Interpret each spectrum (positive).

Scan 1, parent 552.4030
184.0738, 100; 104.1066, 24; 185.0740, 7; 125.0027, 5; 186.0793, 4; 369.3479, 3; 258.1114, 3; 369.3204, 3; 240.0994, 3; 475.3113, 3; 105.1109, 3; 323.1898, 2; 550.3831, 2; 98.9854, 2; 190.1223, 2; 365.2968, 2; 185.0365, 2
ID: [M+H]+ of LPC 20:0, C28H58NO7P (rule-based lipid annotation). Observed at 7.0 min.
Peak assignments: m/z 104.1066 C5H14NO+

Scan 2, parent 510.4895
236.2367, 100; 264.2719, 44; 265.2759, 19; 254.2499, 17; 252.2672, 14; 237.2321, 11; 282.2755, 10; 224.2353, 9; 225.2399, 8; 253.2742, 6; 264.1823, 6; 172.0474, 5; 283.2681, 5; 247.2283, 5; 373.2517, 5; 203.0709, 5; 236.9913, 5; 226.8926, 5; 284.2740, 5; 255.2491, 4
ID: Cer 32:1;O2, C32H63NO3, [M+H]+; ceramide by its class-specific fragments. Observed at 9.0 min.
Peak assignments: m/z 224.2353 C15H30N+ | m/z 236.2367 C16H30N+ | m/z 247.2283 C14H31O3+ | m/z 252.2672 C17H34N+ | m/z 254.2499 C16H32NO+

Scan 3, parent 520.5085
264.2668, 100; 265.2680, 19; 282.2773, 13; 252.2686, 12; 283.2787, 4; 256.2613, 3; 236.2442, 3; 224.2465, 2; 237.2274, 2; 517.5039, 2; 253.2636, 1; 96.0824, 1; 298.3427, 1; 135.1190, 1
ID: Head-group and chain ions give ceramide: Cer 18:1;O2/16:0, C34H67NO3, [M+H-H2O]+. Observed at 9.4 min.
Peak assignments: m/z 252.2686 C17H34N+ | m/z 264.2668 C18H34N+ | m/z 282.2773 C18H36NO+

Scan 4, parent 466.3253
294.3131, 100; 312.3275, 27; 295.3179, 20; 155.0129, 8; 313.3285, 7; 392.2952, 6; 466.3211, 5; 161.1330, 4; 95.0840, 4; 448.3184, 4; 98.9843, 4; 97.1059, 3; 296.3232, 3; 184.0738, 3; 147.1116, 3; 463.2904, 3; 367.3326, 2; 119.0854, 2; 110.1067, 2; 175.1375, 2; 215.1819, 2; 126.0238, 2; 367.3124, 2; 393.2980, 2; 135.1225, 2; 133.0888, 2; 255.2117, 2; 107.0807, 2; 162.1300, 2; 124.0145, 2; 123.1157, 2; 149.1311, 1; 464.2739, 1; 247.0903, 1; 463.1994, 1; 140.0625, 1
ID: Ion C23H49NO6P+, likely [M+H]+ of C23H48NO6P; structure open. Likely class: Glycerophospholipids. Observed at 6.6 min.
Ranked candidates for C23H48NO6P [M+H]+: CCCCCCCCC=CCCCCCCCCNCCOP(=O)(O)OCC(O)CO (in silico) 0.09 | something else 0.91
Peak assignments: m/z 161.1330 C12H17+ | m/z 294.3131 C20H40N+ | m/z 312.3275 C20H42NO+ | m/z 392.2952 C20H43NO4P+ (C3H6O2 lost)

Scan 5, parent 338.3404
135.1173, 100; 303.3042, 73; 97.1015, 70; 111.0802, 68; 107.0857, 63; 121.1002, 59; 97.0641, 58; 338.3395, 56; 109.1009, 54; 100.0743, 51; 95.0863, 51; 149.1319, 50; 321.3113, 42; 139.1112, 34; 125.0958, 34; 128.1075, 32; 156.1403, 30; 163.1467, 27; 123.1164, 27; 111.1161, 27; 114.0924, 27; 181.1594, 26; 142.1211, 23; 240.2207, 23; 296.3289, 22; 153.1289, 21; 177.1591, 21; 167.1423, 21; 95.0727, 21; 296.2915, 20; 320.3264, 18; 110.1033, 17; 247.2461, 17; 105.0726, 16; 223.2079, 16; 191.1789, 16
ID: Lipid FA 22:1 amide (C22H43NO, [M+H]+); chains and positions are not fixed. Observed at 8.3 min.
Peak assignments: m/z 95.0863 C7H11+ | m/z 97.0641 C6H9O+ | m/z 97.1015 C7H13+ | m/z 100.0743 C5H10NO+ | m/z 107.0857 C8H11+ | m/z 109.1009 C8H13+ | m/z 111.0802 C7H11O+ | m/z 111.1161 C8H15+ | m/z 114.0924 C6H12NO+ | m/z 121.1002 C9H13+ | m/z 123.1164 C9H15+ | m/z 125.0958 C8H13O+ | m/z 128.1075 C7H14NO+ | m/z 135.1173 C10H15+ | m/z 139.1112 C9H15O+ | m/z 142.1211 C8H16NO+ | m/z 149.1319 C11H17+ | m/z 153.1289 C10H17O+ | m/z 163.1467 C12H19+ | m/z 167.1423 C11H19O+ | m/z 181.1594 C12H21O+ | m/z 223.2079 C15H27O+ | m/z 296.2915 C19H38NO+ (C3H6 lost) | m/z 296.3289 C20H42N+ (C2H2O lost) | m/z 303.3042 C22H39+ (H2O + NH3 lost) | m/z 321.3113 C22H41O+ (NH3 lost) | m/z 338.3395 C22H44NO+ precursor

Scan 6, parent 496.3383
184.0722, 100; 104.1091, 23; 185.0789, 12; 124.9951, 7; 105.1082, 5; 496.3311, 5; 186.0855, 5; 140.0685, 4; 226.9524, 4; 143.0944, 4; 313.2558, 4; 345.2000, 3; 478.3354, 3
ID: The ion is C24H51NO7P+. Likely class: Glycerophospholipids. Observed at 7.9 min.
Peak assignments: m/z 184.0722 C5H15NO4P+ | m/z 185.0789 C9H13O4+

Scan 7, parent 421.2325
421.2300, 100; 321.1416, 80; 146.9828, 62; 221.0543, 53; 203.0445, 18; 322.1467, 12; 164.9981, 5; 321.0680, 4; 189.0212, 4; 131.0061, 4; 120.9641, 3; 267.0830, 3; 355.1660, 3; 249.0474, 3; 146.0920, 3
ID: Ion C18H39NaO7P+, likely [M+Na]+ of C18H39O7P; structure open. Likely class: Organic phosphoric acids and derivatives. Observed at 8.1 min.
Ranked candidates for C18H39O7P [M+Na]+: Tri(butoxyethyl)phosphate, CCCCOCCOP(=O)(OCCOCCCC)OCCOCCCC 0.17 | something else 0.83
Peak assignments: m/z 221.0543 C6H15NaO5P+ | m/z 321.1416 C12H27NaO6P+ | m/z 421.2300 C18H39NaO7P+ precursor

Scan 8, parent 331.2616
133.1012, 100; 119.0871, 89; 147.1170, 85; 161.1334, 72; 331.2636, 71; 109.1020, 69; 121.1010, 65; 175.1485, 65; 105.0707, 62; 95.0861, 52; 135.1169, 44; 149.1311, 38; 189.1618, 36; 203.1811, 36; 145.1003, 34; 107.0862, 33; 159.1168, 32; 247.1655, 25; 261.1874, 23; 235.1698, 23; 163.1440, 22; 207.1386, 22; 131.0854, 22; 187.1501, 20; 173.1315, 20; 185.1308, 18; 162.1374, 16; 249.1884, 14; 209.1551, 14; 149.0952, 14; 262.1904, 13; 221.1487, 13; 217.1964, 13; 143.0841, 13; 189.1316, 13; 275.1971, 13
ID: The ion is C22H35O2+. Observed at 7.4 min.
Peak assignments: m/z 95.0861 C7H11+ | m/z 105.0707 C8H9+ | m/z 107.0862 C8H11+ | m/z 109.1020 C8H13+ | m/z 119.0871 C9H11+ | m/z 121.1010 C9H13+ | m/z 131.0854 C10H11+ | m/z 133.1012 C10H13+ | m/z 135.1169 C10H15+ | m/z 143.0841 C11H11+ | m/z 145.1003 C11H13+ | m/z 147.1170 C11H15+ | m/z 149.0952 C10H13O+ | m/z 149.1311 C11H17+ | m/z 159.1168 C12H15+ | m/z 161.1334 C12H17+ | m/z 173.1315 C13H17+ | m/z 175.1485 C13H19+ | m/z 185.1308 C14H17+ | m/z 187.1501 C14H19+ | m/z 189.1618 C14H21+ | m/z 203.1811 C15H23+ | m/z 207.1386 C13H19O2+ | m/z 209.1551 C13H21O2+ | m/z 217.1964 C16H25+ | m/z 235.1698 C15H23O2+ (C7H12 lost) | m/z 261.1874 C17H25O2+ (C5H10 lost) | m/z 331.2636 C22H35O2+ precursor

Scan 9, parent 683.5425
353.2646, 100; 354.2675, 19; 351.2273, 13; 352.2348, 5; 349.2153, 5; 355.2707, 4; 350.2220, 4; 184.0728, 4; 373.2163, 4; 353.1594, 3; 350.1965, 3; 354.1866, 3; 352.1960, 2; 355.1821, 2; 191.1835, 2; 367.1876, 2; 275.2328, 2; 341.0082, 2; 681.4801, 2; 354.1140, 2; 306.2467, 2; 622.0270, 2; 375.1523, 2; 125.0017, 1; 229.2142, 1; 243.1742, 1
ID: The ion is C38H76NaO8+. Observed at 7.2 min.

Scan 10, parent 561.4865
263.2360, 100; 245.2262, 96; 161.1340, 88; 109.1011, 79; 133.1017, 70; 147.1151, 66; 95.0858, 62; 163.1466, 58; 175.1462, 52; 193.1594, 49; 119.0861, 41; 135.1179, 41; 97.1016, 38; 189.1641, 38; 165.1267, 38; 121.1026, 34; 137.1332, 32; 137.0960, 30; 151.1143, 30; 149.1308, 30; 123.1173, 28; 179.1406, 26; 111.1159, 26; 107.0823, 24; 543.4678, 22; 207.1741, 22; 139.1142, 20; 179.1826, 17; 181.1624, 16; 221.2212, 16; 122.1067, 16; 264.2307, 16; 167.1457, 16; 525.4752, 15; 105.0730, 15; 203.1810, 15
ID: The ion is C36H65O4+. Likely class: Fatty Acyls. Observed at 7.3 min.
Peak assignments: m/z 95.0858 C7H11+ | m/z 97.1016 C7H13+ | m/z 109.1011 C8H13+ | m/z 111.1159 C8H15+ | m/z 119.0861 C9H11+ | m/z 121.1026 C9H13+ | m/z 123.1173 C9H15+ | m/z 133.1017 C10H13+ | m/z 135.1179 C10H15+ | m/z 137.0960 C9H13O+ | m/z 137.1332 C10H17+ | m/z 147.1151 C11H15+ | m/z 149.1308 C11H17+ | m/z 161.1340 C12H17+ | m/z 163.1466 C12H19+ | m/z 165.1267 C11H17O+ | m/z 175.1462 C13H19+ | m/z 189.1641 C14H21+ | m/z 193.1594 C13H21O+ | m/z 203.1810 C15H23+ | m/z 207.1741 C14H23O+ | m/z 245.2262 C18H29+ | m/z 263.2360 C18H31O+

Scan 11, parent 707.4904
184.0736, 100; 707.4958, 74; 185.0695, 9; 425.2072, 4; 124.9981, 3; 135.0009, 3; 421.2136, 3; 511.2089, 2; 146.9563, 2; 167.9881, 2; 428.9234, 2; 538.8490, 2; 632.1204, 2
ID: Unknown. Observed at 6.8 min.

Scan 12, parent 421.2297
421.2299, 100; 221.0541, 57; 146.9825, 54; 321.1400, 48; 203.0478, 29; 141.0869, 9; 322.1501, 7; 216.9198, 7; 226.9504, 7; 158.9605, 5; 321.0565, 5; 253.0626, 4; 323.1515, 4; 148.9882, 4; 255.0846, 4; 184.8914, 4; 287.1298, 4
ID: Ion C18H39NaO7P+, likely [M+Na]+ of C18H39O7P; structure open. Likely class: Organic phosphoric acids and derivatives. Observed at 8.8 min.
Ranked candidates for C18H39O7P [M+Na]+: Tri(butoxyethyl)phosphate, CCCCOCCOP(=O)(OCCOCCCC)OCCOCCCC 0.17 | something else 0.83
Peak assignments: m/z 141.0869 C6H14NaO2+ | m/z 221.0541 C6H15NaO5P+ | m/z 321.1400 C12H27NaO6P+ | m/z 421.2299 C18H39NaO7P+ precursor

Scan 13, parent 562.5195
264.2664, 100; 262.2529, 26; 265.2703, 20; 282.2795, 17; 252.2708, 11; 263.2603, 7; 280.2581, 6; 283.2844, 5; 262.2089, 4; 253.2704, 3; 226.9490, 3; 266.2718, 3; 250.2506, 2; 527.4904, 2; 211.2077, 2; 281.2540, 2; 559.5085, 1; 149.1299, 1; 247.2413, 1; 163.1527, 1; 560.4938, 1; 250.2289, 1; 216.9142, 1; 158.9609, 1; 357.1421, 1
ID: [M+H]+ of Cer 18:1;O2/18:2, C36H67NO3 (rule-based lipid annotation). Double-bond positions are not determined. Observed at 9.1 min.
Peak assignments: m/z 252.2708 C17H34N+ | m/z 262.2529 C18H32N+ | m/z 264.2664 C18H34N+ | m/z 282.2795 C18H36NO+

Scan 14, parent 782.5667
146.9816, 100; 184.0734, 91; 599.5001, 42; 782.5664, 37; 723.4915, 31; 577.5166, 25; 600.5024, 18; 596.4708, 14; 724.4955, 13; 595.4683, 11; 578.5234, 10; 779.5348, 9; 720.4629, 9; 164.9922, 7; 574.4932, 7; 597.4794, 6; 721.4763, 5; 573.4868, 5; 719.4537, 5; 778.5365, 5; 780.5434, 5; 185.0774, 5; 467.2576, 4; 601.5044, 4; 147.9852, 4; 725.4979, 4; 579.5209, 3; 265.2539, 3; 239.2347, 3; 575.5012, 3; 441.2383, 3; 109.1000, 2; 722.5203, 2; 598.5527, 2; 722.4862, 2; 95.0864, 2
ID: The ion is C42H82NNaO8P+. Likely class: Glycerophospholipids. Observed at 7.6 min.
Peak assignments: m/z 146.9816 C2H5NaO4P+ | m/z 164.9922 C2H7NaO5P+ | m/z 723.4915 C39H73NaO8P+ (C3H9N lost) | m/z 782.5664 C42H82NNaO8P+ precursor

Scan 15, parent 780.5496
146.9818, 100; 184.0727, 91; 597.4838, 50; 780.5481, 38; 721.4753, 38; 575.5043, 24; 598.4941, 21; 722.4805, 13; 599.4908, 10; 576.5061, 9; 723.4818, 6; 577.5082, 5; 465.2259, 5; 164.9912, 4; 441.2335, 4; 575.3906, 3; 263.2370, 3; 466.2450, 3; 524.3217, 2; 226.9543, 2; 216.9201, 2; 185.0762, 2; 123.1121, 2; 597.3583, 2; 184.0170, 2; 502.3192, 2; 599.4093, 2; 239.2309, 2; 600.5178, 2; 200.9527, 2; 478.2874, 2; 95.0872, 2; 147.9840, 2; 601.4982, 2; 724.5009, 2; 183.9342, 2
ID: The ion is C42H80NNaO8P+. Likely class: Glycerophospholipids. Observed at 8.7 min.
Peak assignments: m/z 146.9818 C2H5NaO4P+ | m/z 164.9912 C2H7NaO5P+ | m/z 721.4753 C39H71NaO8P+ (C3H9N lost) | m/z 780.5481 C42H80NNaO8P+ precursor

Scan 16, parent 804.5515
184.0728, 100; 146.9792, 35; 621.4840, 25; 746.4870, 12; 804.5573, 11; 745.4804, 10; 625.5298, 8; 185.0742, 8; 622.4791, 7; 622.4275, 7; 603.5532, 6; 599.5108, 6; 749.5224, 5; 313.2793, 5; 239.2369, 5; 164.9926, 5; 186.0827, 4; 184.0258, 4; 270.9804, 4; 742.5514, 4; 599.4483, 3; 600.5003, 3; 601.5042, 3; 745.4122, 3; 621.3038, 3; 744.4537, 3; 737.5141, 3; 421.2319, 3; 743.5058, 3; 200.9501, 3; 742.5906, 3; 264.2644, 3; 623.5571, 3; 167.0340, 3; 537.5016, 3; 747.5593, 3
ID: The ion is C44H80NNaO8P+. Likely class: Glycerophospholipids. Observed at 7.9 min.
Peak assignments: m/z 164.9926 C2H7NaO5P+ | m/z 239.2369 C16H31O+ | m/z 745.4804 C41H71NaO8P+ (C3H9N lost) | m/z 804.5573 C44H80NNaO8P+ precursor

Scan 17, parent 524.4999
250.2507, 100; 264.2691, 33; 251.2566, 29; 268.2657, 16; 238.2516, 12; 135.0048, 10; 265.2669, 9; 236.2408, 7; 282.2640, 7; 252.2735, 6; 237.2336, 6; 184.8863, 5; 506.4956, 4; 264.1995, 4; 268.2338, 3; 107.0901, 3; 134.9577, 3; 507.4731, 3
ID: Ion C33H66NO3+, likely [M+H]+ of C33H65NO3; structure open. Likely class: Sphingolipids. Observed at 9.2 min.
Peak assignments: m/z 238.2516 C16H32N+ | m/z 250.2507 C17H32N+ | m/z 264.2691 C18H34N+ | m/z 268.2657 C17H34NO+ | m/z 506.4956 C33H64NO2+ (H2O lost)

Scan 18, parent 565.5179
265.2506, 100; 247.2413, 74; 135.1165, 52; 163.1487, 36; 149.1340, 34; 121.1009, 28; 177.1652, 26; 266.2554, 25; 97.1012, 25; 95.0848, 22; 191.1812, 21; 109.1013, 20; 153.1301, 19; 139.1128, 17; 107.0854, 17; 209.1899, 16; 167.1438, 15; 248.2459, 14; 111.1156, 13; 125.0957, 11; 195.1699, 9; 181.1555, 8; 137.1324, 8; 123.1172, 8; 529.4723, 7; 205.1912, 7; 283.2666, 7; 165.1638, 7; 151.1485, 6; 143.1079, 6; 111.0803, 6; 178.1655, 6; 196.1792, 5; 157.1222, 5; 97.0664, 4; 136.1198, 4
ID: The ion is C36H69O4+. Likely class: Fatty Acyls. Observed at 7.7 min.
Peak assignments: m/z 95.0848 C7H11+ | m/z 97.0664 C6H9O+ | m/z 97.1012 C7H13+ | m/z 107.0854 C8H11+ | m/z 109.1013 C8H13+ | m/z 111.0803 C7H11O+ | m/z 111.1156 C8H15+ | m/z 121.1009 C9H13+ | m/z 123.1172 C9H15+ | m/z 125.0957 C8H13O+ | m/z 135.1165 C10H15+ | m/z 137.1324 C10H17+ | m/z 139.1128 C9H15O+ | m/z 143.1079 C8H15O2+ | m/z 149.1340 C11H17+ | m/z 151.1485 C11H19+ | m/z 157.1222 C9H17O2+ | m/z 163.1487 C12H19+ | m/z 165.1638 C12H21+ | m/z 167.1438 C11H19O+ | m/z 177.1652 C13H21+ | m/z 191.1812 C14H23+ | m/z 209.1899 C14H25O+ | m/z 247.2413 C18H31+ | m/z 265.2506 C18H33O+

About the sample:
Source given for the study: animalia
Acquired on: maXis
Preparation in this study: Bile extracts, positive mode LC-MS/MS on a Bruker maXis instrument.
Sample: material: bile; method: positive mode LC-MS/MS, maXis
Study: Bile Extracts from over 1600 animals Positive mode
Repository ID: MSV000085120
